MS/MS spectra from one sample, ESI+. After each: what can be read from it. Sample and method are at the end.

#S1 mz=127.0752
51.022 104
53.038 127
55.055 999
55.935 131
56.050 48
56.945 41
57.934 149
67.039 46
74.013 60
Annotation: The ion is C7H11O2+. Estimated probability 0.99. Elutes at 0.7 min.
Peak formulas, by exact mass: 55.055 C4H7+; 53.038 C4H5+; 51.022 C4H3+
Chance of each structure for C7H10O2 [M+H]+: ethenyl 3-methylbut-2-enoate, C=COC(=O)C=C(C)C, p=9%; 2-methylprop-1-enyl prop-2-enoate, C=CC(=O)OC=C(C)C, p=5%; something else, p=86%

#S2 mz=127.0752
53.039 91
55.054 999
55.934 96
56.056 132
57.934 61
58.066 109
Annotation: The ion is C7H11O2+. Estimated probability 0.99. Elutes at 0.8 min.
Peak formulas, by exact mass: 55.054 C4H7+; 53.039 C4H5+
Chance of each structure for C7H10O2 [M+H]+: ethenyl 3-methylbut-2-enoate, C=COC(=O)C=C(C)C, p=10%; 2-methylprop-1-enyl prop-2-enoate, C=CC(=O)OC=C(C)C, p=5%; something else, p=85%

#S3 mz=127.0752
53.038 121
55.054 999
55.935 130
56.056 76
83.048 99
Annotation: The ion is C7H11O2+. Estimated probability 0.99. Elutes at 0.8 min.
Peak formulas, by exact mass: 83.048 C5H7O+; 55.054 C4H7+; 53.038 C4H5+

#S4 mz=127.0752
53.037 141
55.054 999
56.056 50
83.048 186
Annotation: The ion is C7H11O2+. Estimated probability 0.99. Elutes at 0.8 min.
Peak formulas, by exact mass: 83.048 C5H7O+; 55.054 C4H7+; 53.037 C4H5+
Chance of each structure: ethenyl 3-methylbut-2-enoate, C=COC(=O)C=C(C)C as [M+H]+, p=13%; ethenyl 2-methylbut-2-enoate, C=COC(=O)C(C)=CC as [M+H]+, p=5%; 1-hydroxyethyl 2-methylbut-2-enoate, CC=C(C)C(=O)OC(C)O as [M+H-H2O]+, p=4%; 2-hydroxyethyl 2-methylbut-2-enoate, CC=C(C)C(=O)OCCO as [M+H-H2O]+, p=3%; something else, p=75%

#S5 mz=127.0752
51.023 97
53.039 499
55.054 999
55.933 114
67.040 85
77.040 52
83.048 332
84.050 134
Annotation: The ion is C7H11O2+. Estimated probability 0.99. Elutes at 0.8 min.
Peak formulas, by exact mass: 83.048 C5H7O+; 77.040 C6H5+; 55.054 C4H7+; 53.039 C4H5+; 51.023 C4H3+

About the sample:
Organism listed for the study: Marine sponges, algae and tunicates
Preparation in this study: Ethanol extracts partitioned with n-BuOH, analysed by UPLC-QTOF-MS/MS (Agilent 6545); pure compounds run as authentic standards.
Study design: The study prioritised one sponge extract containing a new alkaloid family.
Material: marine sponge n-BuOH extract
Method: UPLC-QTOF MS/MS, Agilent 6545
Extract: n-BuOH partition of EtOH extract
Project: Marine Specimens Lab
